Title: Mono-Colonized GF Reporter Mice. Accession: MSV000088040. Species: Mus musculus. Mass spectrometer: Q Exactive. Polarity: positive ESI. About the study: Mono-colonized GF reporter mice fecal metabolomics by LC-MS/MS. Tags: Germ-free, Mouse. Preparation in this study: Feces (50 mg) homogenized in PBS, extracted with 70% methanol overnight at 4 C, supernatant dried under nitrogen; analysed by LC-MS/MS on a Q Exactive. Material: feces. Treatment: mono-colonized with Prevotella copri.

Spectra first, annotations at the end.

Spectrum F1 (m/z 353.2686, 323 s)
109.101 <100> (C8H13+)
123.081 <71>
123.117 <51> (C9H15+)
95.086 <45> (C7H11+)
89.060 <43>
69.070 <35> (C5H9+)
121.101 <32>
80.948 <31>
90.977 <31>
149.133 <29> (C11H17+)
97.065 <28> (C6H9O+)
83.086 <27> (C6H11+)
107.086 <24> (C8H11+)
135.117 <21> (C10H15+)
125.097 <20> (C8H13O+)
71.086 <18> (C5H11+)
133.086 <17>
85.101 <16> (C6H13+)
57.070 <16> (C4H9+)
81.070 <16> (C6H9+)
99.044 <15> (C5H7O2+)
151.148 <15> (C11H19+)
Spectrum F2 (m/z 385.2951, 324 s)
109.101 <100> (C8H13+)
123.117 <61> (C9H15+)
95.086 <54> (C7H11+)
69.070 <51> (C5H9+)
121.102 <46>
123.081 <40>
149.133 <36> (C11H17+)
83.086 <36> (C6H11+)
107.086 <31> (C8H11+)
151.149 <31>
135.117 <25> (C10H15+)
137.097 <24>
97.101 <23> (C7H13+)
125.096 <23> (C8H13O+)
111.044 <22>
97.065 <21> (C6H9O+)
163.148 <21> (C12H19+)
113.060 <21> (C6H9O2+)
93.070 <19> (C7H9+)
55.055 <19> (C4H7+)
111.117 <18> (C8H15+)
81.070 <18> (C6H9+)
Spectrum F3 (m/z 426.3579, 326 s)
85.029 <100> (C4H5O2+)
426.358 <26> (C25H48NO4+ (precursor))
60.081 <15> (C3H10N+)
109.101 <8> (C8H13+)
123.081 <8>
95.086 <6> (C7H11+)
69.070 <4> (C5H9+)
86.032 <4>
83.086 <4>
121.101 <4>
123.117 <4>
144.102 <3>
97.065 <3>
125.096 <3>
137.096 <3>
149.133 <3>
135.117 <3>
375.290 <2>
113.060 <2>
107.086 <2>
57.070 <2>
123.042 <2>
Spectrum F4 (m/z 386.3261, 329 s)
109.101 <100> (C8H13+)
123.117 <86> (C9H15+)
83.086 <69> (C6H11+)
69.070 <67> (C5H9+)
95.086 <55> (C7H11+)
121.102 <49>
123.081 <45>
107.086 <37> (C8H11+)
151.148 <36> (C11H19+)
113.060 <36> (C6H9O2+)
97.065 <33> (C6H9O+)
149.133 <31> (C11H17+)
135.117 <30> (C10H15+)
137.097 <30>
81.070 <29> (C6H9+)
57.070 <25> (C4H9+)
137.133 <24> (C10H17+)
111.117 <24> (C8H15+)
99.081 <23> (C6H11O+)
97.101 <23> (C7H13+)
85.065 <22> (C5H9O+)
99.044 <21> (C5H7O2+)
Spectrum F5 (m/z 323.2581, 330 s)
123.081 <100>
109.101 <76> (C8H13+)
95.086 <71> (C7H11+)
121.102 <50>
123.117 <49> (C9H15+)
69.070 <39> (C5H9+)
107.086 <39> (C8H11+)
83.086 <32> (C6H11+)
135.117 <27> (C10H15+)
111.081 <27> (C7H11O+)
81.070 <26> (C6H9+)
85.065 <22> (C5H9O+)
149.133 <22> (C11H17+)
163.149 <19> (C12H19+)
133.102 <19> (C10H13+)
125.096 <19> (C8H13O+)
137.133 <19> (C10H17+)
167.143 <18> (C11H19O+)
137.097 <15>
119.086 <14> (C9H11+)
57.070 <14> (C4H9+)
91.889 <13>
Spectrum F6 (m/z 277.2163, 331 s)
95.086 <100> (C7H11+)
111.081 <99> (C7H11O+)
80.948 <90>
109.101 <84> (C8H13+)
81.070 <84> (C6H9+)
121.101 <67>
107.086 <50> (C8H11+)
277.216 <48> (C18H29O2+ (precursor))
133.102 <47> (C10H13+)
83.086 <45> (C6H11+)
67.055 <44> (C5H7+)
123.117 <44> (C9H15+)
55.018 <40> (C3H3O+)
123.081 <38>
147.117 <37> (C11H15+)
149.024 <36>
149.133 <35> (C11H17+)
157.049 <34>
93.070 <33> (C7H9+)
71.086 <32> (C5H11+)
90.977 <31>
85.101 <30> (C6H13+)
Spectrum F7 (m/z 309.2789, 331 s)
109.101 <100> (C8H13+)
95.086 <31> (C7H11+)
123.117 <24> (C9H15+)
149.133 <22> (C11H17+)
151.148 <18> (C11H19+)
69.070 <17> (C5H9+)
121.101 <14>
81.070 <13> (C6H9+)
83.086 <13> (C6H11+)
137.133 <11> (C10H17+)
85.065 <11> (C5H9O+)
107.086 <11> (C8H11+)
90.977 <9>
67.055 <9> (C5H7+)
123.081 <8>
135.117 <7> (C10H15+)
97.101 <7> (C7H13+)
177.164 <7> (C13H21+)
110.105 <7>
55.055 <5> (C4H7+)
163.148 <5> (C12H19+)
97.065 <5> (C6H9O+)
Spectrum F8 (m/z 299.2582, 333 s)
123.117 <100> (C9H15+)
109.101 <86> (C8H13+)
69.070 <77> (C5H9+)
95.086 <65> (C7H11+)
83.086 <48> (C6H11+)
97.101 <34> (C7H13+)
111.117 <33> (C8H15+)
81.070 <29> (C6H9+)
57.070 <25> (C4H9+)
121.101 <24>
151.148 <21> (C11H19+)
89.060 <19>
149.133 <18> (C11H17+)
137.133 <18> (C10H17+)
71.086 <18> (C5H11+)
107.086 <16> (C8H11+)
55.055 <15> (C4H7+)
124.121 <14>
265.216 <13> (C17H29O2+)
97.065 <13> (C6H9O+)
165.164 <13>
133.086 <13>
Spectrum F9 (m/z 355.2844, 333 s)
109.101 <100> (C8H13+)
151.148 <40> (C11H19+)
95.086 <35> (C7H11+)
123.117 <31> (C9H15+)
69.070 <22> (C5H9+)
83.086 <20> (C6H11+)
149.133 <16> (C11H17+)
137.133 <15> (C10H17+)
81.070 <11> (C6H9+)
90.977 <10>
97.101 <10> (C7H13+)
121.101 <10>
143.107 <9> (C8H15O2+)
85.065 <8> (C5H9O+)
110.105 <8>
337.274 <8> (C21H37O3+)
107.086 <8> (C8H11+)
135.117 <8> (C10H15+)
125.096 <8> (C8H13O+)
291.268 <8> (C20H35O+)
57.070 <7> (C4H9+)
163.148 <7> (C12H19+)
Spectrum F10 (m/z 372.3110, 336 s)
109.101 <100> (C8H13+)
151.148 <48> (C11H19+)
123.117 <46> (C9H15+)
95.086 <45> (C7H11+)
69.070 <39> (C5H9+)
90.977 <32>
83.086 <29> (C6H11+)
149.133 <22> (C11H17+)
137.133 <21> (C10H17+)
97.101 <19> (C7H13+)
337.274 <18> (C21H37O3+)
81.070 <15> (C6H9+)
291.268 <14> (C20H35O+)
121.101 <14>
107.086 <14> (C8H11+)
111.117 <13> (C8H15+)
99.044 <13> (C5H7O2+)
125.133 <12> (C9H17+)
135.117 <12> (C10H15+)
309.279 <12> (C20H37O2+)
319.263 <11> (C21H35O2+)
143.107 <10> (C8H15O2+)
Spectrum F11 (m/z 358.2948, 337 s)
163.075 <100> (C10H11O2+)
109.101 <62> (C8H13+)
105.034 <41> (C7H5O+)
69.070 <38> (C5H9+)
95.086 <36> (C7H11+)
123.117 <30> (C9H15+)
83.086 <25> (C6H11+)
101.060 <18> (C5H9O2+)
81.070 <16> (C6H9+)
97.101 <14> (C7H13+)
149.133 <13> (C11H17+)
121.101 <12>
113.060 <12> (C6H9O2+)
137.133 <11> (C10H17+)
151.148 <11> (C11H19+)
107.086 <10> (C8H11+)
99.081 <10> (C6H11O+)
67.055 <8> (C5H7+)
165.164 <8> (C12H21+)
97.065 <7> (C6H9O+)
55.055 <7> (C4H7+)
135.117 <7> (C10H15+)
Spectrum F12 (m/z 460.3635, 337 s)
119.086 <100> (C9H11+)
109.101 <49> (C8H13+)
123.081 <43>
97.065 <43> (C6H9O+)
135.081 <30> (C9H11O+)
113.060 <29> (C6H9O2+)
99.044 <28> (C5H7O2+)
95.086 <28> (C7H11+)
83.086 <27> (C6H11+)
69.070 <26> (C5H9+)
123.117 <24> (C9H15+)
107.086 <19> (C8H11+)
99.081 <18> (C6H11O+)
97.101 <17> (C7H13+)
55.055 <15> (C4H7+)
111.081 <15> (C7H11O+)
115.076 <14> (C6H11O2+)
125.097 <12> (C8H13O+)
85.065 <12> (C5H9O+)
121.101 <11>
101.060 <11> (C5H9O2+)
91.888 <10>

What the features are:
F1 (353.2686): Likely formula C21H36O4 ([M+H]+, ion C21H37O4+).
F2 (385.2951): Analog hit: MG 16:1 | [M+H]+ | delta +56.0262 | +C3H4O. So [M+H]+ of C22H40O5. The formula is firmer than the structure.
F3 (426.3579): CAR 18:1, C25H47NO4, [M+H]+; acylcarnitine by its class-specific fragments.
F4 (386.3261): Likely formula C22H40O4 ([M+NH4]+, ion C22H44NO4+).
F5 (323.2581): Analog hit: MG 16:1 | [M+H-H2O]+ | delta +12.0000 | +C. Ion formula C20H35O3+. Treat the relationship as a lead only.
F6 (277.2163): The ion is C18H29O2+.
F7 (309.2789): The ion is C20H37O2+.
F8 (299.2582): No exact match. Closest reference: FA 18:1 ([M+H]+ 283.2632), shifted by +15.9949 (+O). That gives C18H34O3 ([M+H]+). Likely change: an extra oxygen (hydroxylated or oxidized form). The formula is firmer than the structure.
F9 (355.2844): Likely formula C21H38O4 ([M+H]+, ion C21H39O4+).
F10 (372.3110): Likely formula C21H38O4 ([M+NH4]+, ion C21H42NO4+).
F11 (358.2948): Likely formula C20H36O4 ([M+NH4]+, ion C20H40NO4+).
F12 (460.3635): The ion is C25H50NO6+. Another ion of the same compound would help confirm this.
